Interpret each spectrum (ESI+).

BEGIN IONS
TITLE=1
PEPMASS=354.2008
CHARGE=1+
70.0655 100 C4H8N+
354.2005 77 C15H29N3NaO5+ (precursor)
72.0811 67 C4H10N+
163.0388 50 C9H7O3+
86.0966 47 C5H12N+
84.0809 42 C5H10N+
129.1021 34 C6H13N2O+
120.0806 30 C8H10N+
310.1746 23 C13H25N3NaO4+
84.0444 21 C4H6NO+
241.1161 20 C9H18N2NaO4+
130.0497 19 C5H8NO3+
197.0901 19 C7H14N2NaO3+
110.0714 18 C5H8N3+
136.0758 13 C8H10NO+
303.1438 11
154.0840 9 C6H13NNaO2+
102.0545 8 C4H8NO2+
142.0477 6 C4H9NNaO3+
55.0547 6 C4H7+
118.0866 5 C5H12NO2+
71.0689 5
END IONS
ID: Ion C15H29N3NaO5+, likely [M+Na]+ of C15H29N3O5; structure open. RT = 2.0 min

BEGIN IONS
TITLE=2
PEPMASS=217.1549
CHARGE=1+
86.0965 100 C5H12N+
146.1175 92 C7H16NO2+
157.1335 27 C8H17N2O+
72.0810 16 C4H10N+
84.9598 5
217.1543 5 C10H21N2O3+ (precursor)
147.1210 3
END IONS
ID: Ion C10H21N2O3+, likely [M+H]+ of C10H20N2O3; structure open. Likely class: Carboxylic acids and derivatives. RT = 1.7 min

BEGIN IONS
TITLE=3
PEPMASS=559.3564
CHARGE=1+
559.3569 100 C24H47N8O7+ (precursor)
70.0654 47 C4H8N+
197.1034 44 C8H13N4O2+
86.0965 40 C5H12N+
169.1087 32 C7H13N4O+
112.0869 20 C5H10N3+
155.0815 18 C7H11N2O2+
282.1919 15
157.1087 13 C6H13N4O+
129.1021 10 C6H13N2O+
458.3079 9 C20H40N7O5+
310.1878 9 C14H24N5O3+
154.0977 9 C7H12N3O+
60.0561 8
309.2027 8
412.3034 7 C19H38N7O3+
299.2174 7
115.0866 7 C5H11N2O+
84.0809 7 C5H10N+
140.0822 7 C6H10N3O+
72.0811 6 C4H10N+
143.1180 6 C7H15N2O+
END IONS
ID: Ion C24H47N8O7+, likely [M+H]+ of C24H46N8O7; structure open. RT = 2.2 min.
Possible structures for C24H46N8O7 [M+H]+ (probability): CC(C)CC(NC(=O)CNC(=O)C(N)CCCNC(=N)N)C(=O)NC(CC(C)C)C(=O)NC(C(=O)O)C(C)O (in silico) 0.06; CCC(C)C(NC(=O)CNC(=O)C(N)CCCNC(=N)N)C(=O)NC(C(=O)NC(C(=O)O)C(C)O)C(C)CC (in silico) 0.04; other 0.90

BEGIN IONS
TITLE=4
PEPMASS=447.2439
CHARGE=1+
72.0811 100 C4H10N+
201.1235 44 C9H17N2O3+
247.1287 39 C10H19N2O5+
173.1285 37 C8H17N2O2+
86.0965 32 C5H12N+
128.1069 22 C7H14NO+
132.1017 19 C6H14NO2+
217.0825 17 C8H13N2O5+
74.0603 17 C3H8NO+
183.1128 13 C9H15N2O2+
70.0654 12 C4H8N+
84.0808 11 C5H10N+
171.0759 10 C7H11N2O3+
316.1497 9 C13H22N3O6+
189.0873 9 C7H13N2O4+
159.0917 9 C10H11N2+
129.1022 9 C6H13N2O+
298.1397 5 C13H20N3O5+
212.0925 5 C10H14NO4+
229.1189 4 C10H17N2O4+
129.0659 4 C5H9N2O2+
155.1177 4
END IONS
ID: Ion C19H35N4O8+, likely [M+H]+ of C19H34N4O8; structure open. RT = 1.6 min

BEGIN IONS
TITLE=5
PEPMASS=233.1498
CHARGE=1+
86.0966 100 C5H12N+
121.0649 93 C8H9O+
146.1176 87 C7H16NO2+
173.1285 64 C8H17N2O2+
60.0449 36 C2H6NO+
84.9599 24
210.9512 15
233.1500 10 C10H21N2O4+ (precursor)
176.9384 9
72.0809 9 C4H10N+
204.9339 9
87.0555 9 C3H7N2O+
104.0706 8 C4H10NO2+
74.0602 8 C3H8NO+
120.0807 8 C8H10N+
222.9433 7
228.9608 6
84.0809 6 C5H10N+
128.1073 6 C7H14NO+
93.0697 5 C7H9+
70.0292 3
158.9278 3
END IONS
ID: Ion C10H21N2O4+, likely [M+H]+ of C10H20N2O4; structure open. RT = 1.4 min.
Possible structures for C10H20N2O4 [M+H]+ (probability): CCC(C)C(NC(=O)C(N)CO)C(=O)OC (in silico) 0.12; other 0.88

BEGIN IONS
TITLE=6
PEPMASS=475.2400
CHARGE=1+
229.1184 100 C10H17N2O4+
72.0812 85 C4H10N+
183.1129 82 C9H15N2O2+
201.1233 81 C9H17N2O3+
86.0967 67 C5H12N+
129.1021 55 C6H13N2O+
102.0553 44 C4H8NO2+
70.0654 44 C4H8N+
247.1287 35 C10H19N2O5+
84.0809 27 C5H10N+
211.1077 15 C10H15N2O3+
249.1082 14 C9H17N2O6+
148.0603 14 C5H10NO4+
84.0448 13 C4H6NO+
118.0863 13 C5H12NO2+
116.0710 8 C5H10NO2+
229.1544 7 C11H21N2O3+
74.0603 7 C3H8NO+
269.2919 6
259.9803 6
END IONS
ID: Ion C20H35N4O9+, likely [M+H]+ of C20H34N4O9; structure open. RT = 1.8 min.
Possible structures for C20H34N4O9 [M+H]+ (probability): CC(C)C(NC(=O)C(CCC(=O)O)NC(=O)C(NC(=O)C(N)CCC(=O)O)C(C)C)C(=O)O (in silico) 0.13; other 0.87

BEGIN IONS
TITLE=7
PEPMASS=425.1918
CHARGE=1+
341.1498 100 C19H21N2O4+
389.1707 84 C20H25N2O6+
70.0654 58 C4H8N+
116.0706 54 C5H10NO2+
120.0807 50 C8H10N+
264.1223 42 C14H18NO4+
86.0965 39 C5H12N+
129.1021 34 C6H13N2O+
263.1390 29 C14H19N2O3+
72.0810 25 C4H10N+
84.0809 25 C5H10N+
198.0913 22 C13H12NO+
407.1806 15 C20H27N2O7+
390.1733 13
121.0843 13
246.1126 13 C14H16NO3+
213.1232 13 C10H17N2O3+
342.1530 12
244.0970 11 C14H14NO3+
136.0758 10 C8H10NO+
114.0550 10 C5H8NO2+
171.0804 9 C12H11O+
END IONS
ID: Ion C20H29N2O8+, likely [M+H]+ of C20H28N2O8; structure open. RT = 2.3 min.
Possible structures for C20H28N2O8 [M+H]+ (probability): O=C(CNC(Cc1ccccc1)C(=O)N1CCCC1C(=O)O)C(O)C(O)C(O)CO (in silico) 0.13; O=C(O)C1CCCN1C(=O)C(Cc1ccccc1)NCC1(O)OC(CO)C(O)C1O (in silico) 0.04; other 0.83

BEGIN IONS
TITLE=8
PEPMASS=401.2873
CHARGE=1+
401.2873 100 C18H37N6O4+ (precursor)
70.0654 51 C4H8N+
86.0965 36 C5H12N+
225.1711 31 C11H21N4O+
288.2025 21 C12H26N5O3+
112.0869 18 C5H10N3+
271.1757 13 C12H23N4O3+
183.1492 11 C10H19N2O+
157.1084 10 C6H13N4O+
60.0561 10
384.2612 10 C18H34N5O4+
132.1018 8 C6H14NO2+
129.1023 7 C6H13N2O+
84.0809 6 C5H10N+
270.1924 6 C12H24N5O2+
110.0714 5 C5H8N3+
140.0817 5 C6H10N3O+
72.0811 5 C4H10N+
210.1602 5 C11H20N3O+
242.1971 4 C11H24N5O+
175.1190 4 C6H15N4O2+
84.0444 4 C4H6NO+
END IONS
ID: Ion C18H37N6O4+, likely [M+H]+ of C18H36N6O4; structure open. Likely class: Polypeptides. RT = 2.1 min.
Possible structures for C18H36N6O4 [M+H]+ (probability): Arg-Ile-Ile, CCC(C)C(NC(=O)C(NC(=O)C(N)CCCN=C(N)N)C(C)CC)C(=O)O 0.08; Arg-Ile-Leu, CCC(C)C(NC(=O)C(N)CCCN=C(N)N)C(=O)NC(CC(C)C)C(=O)O 0.04; Arg-Leu-Ile, CCC(C)C(NC(=O)C(CC(C)C)NC(=O)C(N)CCCN=C(N)N)C(=O)O 0.04; other 0.84

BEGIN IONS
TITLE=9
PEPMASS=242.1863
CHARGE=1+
129.1023 100 C6H13N2O+
130.0499 31
86.0966 27 C5H12N+
242.1858 16 C12H24N3O2+ (precursor)
84.0810 15 C5H10N+
84.0446 9 C4H6NO+
147.0767 7
129.0660 6 C5H9N2O2+
END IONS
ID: The ion is C12H24N3O2+. RT = 1.8 min.
Possible structures (probability): isoleucyl-lysine, CCC(C)C(N)C(=O)NC(CCCCN)C(=O)O as [M+H-H2O]+ 0.08; 3-(4-aminobutyl)-6-(2-methylpropyl)piperazine-2,5-dione, CC(C)CC1NC(=O)C(CCCCN)NC1=O as [M+H]+ 0.08; other 0.84

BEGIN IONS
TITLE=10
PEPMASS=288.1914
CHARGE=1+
143.1181 100 C7H15N2O+
86.0966 33 C5H12N+
171.1130 19 C8H15N2O2+
75.0556 15 C2H7N2O+
72.0811 10 C4H10N+
118.0863 7 C5H12NO2+
90.9768 3
144.1217 3
END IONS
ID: Ion C13H26N3O4+, likely [M+H]+ of C13H25N3O4; structure open. RT = 1.6 min.
Possible structures for C13H25N3O4 [M+H]+ (probability): Gly-Ile-Val, CCC(C)C(NC(=O)CN)C(=O)NC(C(=O)O)C(C)C 0.23; Gly-Leu-Val, CC(C)CC(NC(=O)CN)C(=O)NC(C(=O)O)C(C)C 0.07; other 0.70

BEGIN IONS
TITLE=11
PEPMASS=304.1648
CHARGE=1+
159.0917 100 C10H11N2+
72.0810 64 C4H10N+
287.1385 56 C16H19N2O3+
188.0706 54 C11H10NO2+
144.0808 42 C10H10N+
205.0972 29 C11H13N2O2+
132.0807 29 C9H10N+
170.0601 23 C11H8NO+
130.0651 19 C9H8N+
304.1651 10 C16H22N3O3+ (precursor)
116.0706 9 C5H10NO2+
259.1436 7
70.0654 5 C4H8N+
146.0600 5 C9H8NO+
288.1418 5
160.0954 5
86.0964 4 C5H12N+
127.0866 4 C6H11N2O+
84.0808 4 C5H10N+
55.0547 4 C4H7+
98.0600 3
189.0741 3
END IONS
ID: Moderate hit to Val-trp, CC(C)C(N)C(=O)NC(Cc1c[nH]c2ccccc12)C(=O)O; C16H21N3O3 as [M+H]+. The formula is firmer than the structure. RT = 2.2 min

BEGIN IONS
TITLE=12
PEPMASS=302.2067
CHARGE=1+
72.0810 100 C4H10N+
86.0965 80 C5H12N+
143.1179 60 C7H15N2O+
171.1128 47 C8H15N2O2+
157.1336 30 C8H17N2O+
203.1391 24 C9H19N2O3+
185.1285 23 C9H17N2O2+
132.1019 22 C6H14NO2+
189.1233 14 C8H17N2O3+
84.0808 10 C5H10N+
70.0654 9 C4H8N+
118.0862 7 C5H12NO2+
129.1023 7 C6H13N2O+
55.0547 4
110.0712 3
END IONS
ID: Ion C14H28N3O4+, likely [M+H]+ of C14H27N3O4; structure open. RT = 2.2 min.
Possible structures for C14H27N3O4 [M+H]+ (probability): Ala-Ile-Val, CCC(C)C(NC(=O)C(C)N)C(=O)NC(C(=O)O)C(C)C 0.08; Ala-Val-Ile, CCC(C)C(NC(=O)C(NC(=O)C(C)N)C(C)C)C(=O)O 0.07; other 0.85

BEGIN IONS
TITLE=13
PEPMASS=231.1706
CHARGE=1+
72.0811 100 C4H10N+
132.1020 37 C6H14NO2+
86.0966 32 C5H12N+
55.0548 6 C4H7+
129.1021 5 C6H13N2O+
231.1698 5 C11H23N2O3+ (precursor)
84.0810 4 C5H10N+
END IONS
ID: Ion C11H23N2O3+, likely [M+H]+ of C11H22N2O3; structure open. Likely class: Carboxylic acids and derivatives. RT = 1.8 min.
Possible structures for C11H22N2O3 [M+H]+ (probability): Valylleucine, CC(C)CC(NC(=O)C(N)C(C)C)C(=O)O 0.08; ValylIsoleucine, CCC(C)C(NC(=O)C(N)C(C)C)C(=O)O 0.05; other 0.87

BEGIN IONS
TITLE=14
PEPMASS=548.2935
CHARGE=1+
72.0811 100 C4H10N+
86.0967 53 C5H12N+
201.1238 49 C9H17N2O3+
316.1500 34 C13H22N3O6+
298.1388 28 C13H20N3O5+
183.1133 21 C9H15N2O2+
330.1658 19 C14H24N3O6+
173.1282 16 C8H17N2O2+
401.2396 14
229.1185 8 C10H17N2O4+
128.1073 8 C7H14NO+
215.1402 6
217.0821 6 C8H13N2O5+
55.0549 5 C4H7+
74.0603 5 C3H8NO+
129.1024 4 C6H13N2O+
70.0656 4
120.9212 4
84.1170 4
84.0445 3
90.9767 3
71.0529 3
END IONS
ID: Ion C23H42N5O10+, likely [M+H]+ of C23H41N5O10; structure open. RT = 1.4 min

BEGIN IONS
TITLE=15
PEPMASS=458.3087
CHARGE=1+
70.0655 100 C4H8N+
458.3096 68 C20H40N7O5+ (precursor)
86.0966 45 C5H12N+
72.0811 44 C4H10N+
345.2267 25
129.1026 23 C6H13N2O+
229.1557 22
84.0808 21 C5H10N+
143.1179 19 C7H15N2O+
110.0715 7 C5H8N3+
175.1190 7 C6H15N4O2+
84.0447 6 C4H6NO+
271.1766 6 C12H23N4O3+
115.0865 5 C5H11N2O+
388.1844 5
140.0682 5
112.0867 5 C5H10N3+
203.1031 5
197.1026 4 C8H13N4O2+
171.1129 4 C8H15N2O2+
87.0555 4 C3H7N2O+
156.0772 4 C6H10N3O2+
END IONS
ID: Ion C20H40N7O5+, likely [M+H]+ of C20H39N7O5; structure open. RT = 1.9 min

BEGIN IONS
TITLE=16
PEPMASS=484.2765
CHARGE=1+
215.1394 100 C10H19N2O3+
70.0654 69 C4H8N+
171.1133 23 C8H15N2O2+
199.1082 22 C9H15N2O3+
484.2744 14 C22H38N5O7+ (precursor)
286.1755 7 C13H24N3O4+
129.1018 6 C6H13N2O+
169.0976 6 C8H13N2O2+
72.0811 5 C4H10N+
141.1024 5 C7H13N2O+
270.1442 5 C12H20N3O4+
110.0714 5 C5H8N3+
104.0528 5
443.9130 4
181.0972 4 C9H13N2O2+
421.4688 4
268.8401 4
151.8438 4
52.9841 3
79.0872 3
END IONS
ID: Ion C22H38N5O7+, likely [M+H]+ of C22H37N5O7; structure open. Likely class: Polypeptides. RT = 1.4 min.
Possible structures for C22H37N5O7 [M+H]+ (probability): CC(NC(=O)C1CCCN1C(=O)C(N)C(C)O)C(=O)N1CCCC1C(=O)NC(C(=O)O)C(C)C (in silico) 0.22; other 0.78

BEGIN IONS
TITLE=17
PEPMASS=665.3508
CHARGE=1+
129.1022 100 C6H13N2O+
240.1342 38 C11H18N3O3+
84.0809 34 C5H10N+
215.1392 33 C10H19N2O3+
102.0550 17 C4H8NO2+
86.0965 15 C5H12N+
197.1284 14 C10H17N2O2+
294.1808 12 C15H24N3O3+
129.0658 7 C5H9N2O2+
84.0445 7 C4H6NO+
222.1238 6 C11H16N3O2+
665.3476 6 C31H49N6O10+ (precursor)
225.1235 5 C11H17N2O3+
258.1439 5
243.1334 5 C11H19N2O4+
70.0654 4
130.1057 3
372.1770 3
END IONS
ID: Ion C31H49N6O10+, likely [M+H]+ of C31H48N6O10; structure open. Likely class: Carboxylic acids and derivatives. RT = 2.3 min.
Possible structures for C31H48N6O10 [M+H]+ (probability): CCC(C)C(NC(=O)C(N)CCC(=O)O)C(=O)NC(CCC(=O)O)C(=O)NC(CCCCN)C(=O)NC(Cc1ccccc1)C(=O)O (in silico) 0.21; other 0.79

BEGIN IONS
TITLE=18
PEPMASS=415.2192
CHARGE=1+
70.0654 100 C4H8N+
229.1548 68 C11H21N2O3+
201.1236 42 C9H17N2O3+
116.0705 35 C5H10NO2+
86.0963 26 C5H12N+
187.1083 24 C8H15N2O3+
229.1192 23 C10H17N2O4+
72.0812 23 C4H10N+
129.1025 21 C6H13N2O+
84.0811 14 C5H10N+
245.1133 6 C10H17N2O5+
214.1186 6 C9H16N3O3+
159.0764 5 C6H11N2O3+
89.0598 5 C4H9O2+
186.1242 5 C8H16N3O2+
362.6854 5
377.9114 4
355.3283 4
230.1579 4
84.0451 4 C4H6NO+
409.0833 4
102.0554 4
END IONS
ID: Ion C18H31N4O7+, likely [M+H]+ of C18H30N4O7; structure open. RT = 1.6 min

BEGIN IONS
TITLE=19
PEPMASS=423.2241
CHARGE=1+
120.0808 100 C8H10N+
129.1022 48 C6H13N2O+
70.0654 25 C4H8N+
86.0965 22 C5H12N+
267.1336 17 C13H19N2O4+
72.0810 13 C4H10N+
132.1019 13 C6H14NO2+
136.0757 12 C8H10NO+
84.0808 11 C5H10N+
249.1233 10 C13H17N2O3+
247.1073 10 C13H15N2O3+
229.1548 10 C11H21N2O3+
246.1234 9 C13H16N3O2+
405.2130 9 C20H29N4O5+
240.1343 8 C11H18N3O3+
326.2073 7 C16H28N3O4+
157.0974 6 C7H13N2O2+
121.0843 6
84.0445 5 C4H6NO+
98.0601 5 C5H8NO+
126.0551 5 C6H8NO2+
83.0604 5 C4H7N2+
END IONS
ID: Ion C20H31N4O6+, likely [M+H]+ of C20H30N4O6; structure open. RT = 2.3 min

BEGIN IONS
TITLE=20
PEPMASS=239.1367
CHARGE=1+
239.1364 100 C10H20N2NaO3+ (precursor)
89.0599 42 C4H9O2+
120.0808 26 C8H10N+
70.0656 24 C4H8N+
129.1024 22 C6H13N2O+
84.0810 19 C5H10N+
72.0811 18 C4H10N+
133.0862 15 C6H13O3+
86.0967 5 C5H12N+
84.9598 4
180.0221 3
121.0847 3
84.0445 3 C4H6NO+
118.0864 3 C5H12NO2+
130.1060 2
95.0249 2 C4H3N2O+
106.0110 2
END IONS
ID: Ion C10H20N2NaO3+, likely [M+Na]+ of C10H20N2O3; structure open. Likely class: Carboxylic acids and derivatives. Another ion of the same compound would help confirm this. RT = 1.7 min

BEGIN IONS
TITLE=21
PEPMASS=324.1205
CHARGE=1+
324.1206 100 C17H19NNaO4+ (precursor)
84.0809 11 C5H10N+
129.1024 6
70.0654 3 C4H8N+
86.0966 3 C5H12N+
72.0811 3 C4H10N+
136.0755 1 C8H10NO+
118.0863 1 C5H12NO2+
84.0446 1 C4H6NO+
106.0499 1 C3H8NO3+
120.0810 1 C8H10N+
110.0713 1
85.0841 1
303.1443 1
END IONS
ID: Ion C17H19NNaO4+, likely [M+Na]+ of C17H19NO4; structure open. Likely class: Phenanthrenes and derivatives. Another ion of the same compound would help confirm this. RT = 1.4 min

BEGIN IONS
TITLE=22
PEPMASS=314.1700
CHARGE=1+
86.0966 100 C5H12N+
90.0551 94 C3H8NO2+
197.1286 91 C10H17N2O2+
84.0446 33 C4H6NO+
70.0655 18 C4H8N+
225.1235 14 C11H17N2O3+
129.0662 12 C5H9N2O2+
149.0601 12 C9H9O2+
84.0809 12 C5H10N+
129.1024 10 C6H13N2O+
141.0658 10 C6H9N2O2+
72.0811 7 C4H10N+
110.0715 6 C5H8N3+
198.1318 3
END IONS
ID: The ion is C14H24N3O5+. RT = 1.8 min

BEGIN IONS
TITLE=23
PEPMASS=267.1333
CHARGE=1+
180.1019 100 C10H14NO2+
120.0808 91 C8H10N+
60.0448 23 C2H6NO+
86.0965 23 C5H12N+
207.1131 23 C11H15N2O2+
267.1326 22 C13H19N2O4+ (precursor)
154.0838 15
84.0809 14 C5H10N+
72.0810 14 C4H10N+
129.1022 13 C6H13N2O+
154.0476 10
70.0654 10 C4H8N+
121.0842 7
181.1053 6
110.0712 5
74.0603 4 C3H8NO+
162.0912 4 C10H12NO+
163.0753 3 C10H11O2+
173.1287 3
121.0649 3
84.0445 3 C4H6NO+
70.0292 3
END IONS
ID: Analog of Ser-phe (NC(CO)C(=O)NC(Cc1ccccc1)C(=O)O); mass difference +14.0157, +CH2. 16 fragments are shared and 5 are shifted. Ion C13H19N2O4+, neutral C13H18N2O4. Most simply one more CH2 (methylated form or homolog), position undetermined. The link is tentative. RT = 2.2 min

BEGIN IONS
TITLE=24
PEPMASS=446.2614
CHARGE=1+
72.0810 100 C4H10N+
198.0872 39 C8H12N3O3+
216.0981 38 C8H14N3O4+
86.0964 29 C5H12N+
70.0654 28 C4H8N+
188.1028 24 C7H14N3O3+
297.1548 21 C13H21N4O4+
231.1705 17 C11H23N2O3+
171.0766 15 C7H11N2O3+
129.1021 14 C6H13N2O+
84.0808 14 C5H10N+
143.0813 12 C6H11N2O2+
74.0603 12 C3H8NO+
269.1595 12 C11H25O7+
315.1656 11 C13H23N4O5+
173.1286 10 C8H17N2O2+
84.0444 8 C4H6NO+
110.0712 8 C5H8N3+
129.0657 8 C5H9N2O2+
87.0553 7 C3H7N2O+
132.1020 7 C6H14NO2+
120.0808 6 C8H10N+
END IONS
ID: Ion C19H36N5O7+, likely [M+H]+ of C19H35N5O7; structure open. RT = 2.2 min.
Possible structures for C19H35N5O7 [M+H]+ (probability): CC(C)CC(NC(=O)C(NC(=O)C(NC(=O)C(N)CC(N)=O)C(C)O)C(C)C)C(=O)O (in silico) 0.17; CCC(C)C(NC(=O)C(NC(=O)C(NC(=O)C(N)CC(N)=O)C(C)O)C(C)C)C(=O)O (in silico) 0.04; other 0.79

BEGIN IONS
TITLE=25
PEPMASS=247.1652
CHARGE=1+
146.1176 100 C7H16NO2+
74.0603 57 C3H8NO+
86.0965 56 C5H12N+
187.1441 25 C9H19N2O2+
247.1651 14 C11H23N2O4+ (precursor)
84.0445 9 C4H6NO+
56.0499 7 C3H6N+
229.1544 5 C11H21N2O3+
58.0656 5 C3H8N+
101.0710 4 C4H9N2O+
169.1336 4 C9H17N2O+
147.1211 4
END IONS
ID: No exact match. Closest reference: Thr-Ile, CCC(C)C(NC(=O)C(N)C(C)O)C(=O)O ([M+H]+ 233.1496), shifted by +14.0157 (+CH2). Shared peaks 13, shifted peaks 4. Formula C11H22N2O4, [M+H]+. Suggests one more CH2 (methylated form or homolog). Treat the relationship as a lead only. RT = 2.1 min

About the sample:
Organism: Homo sapiens
MS platform: Q Exactive
Preparation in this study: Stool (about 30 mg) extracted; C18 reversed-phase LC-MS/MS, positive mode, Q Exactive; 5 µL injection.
Run details: method: C18 reversed-phase, positive mode, Q Exactive; clinical group: inflammatory bowel disease; material: feces
Project: SEED - Hyperbaric
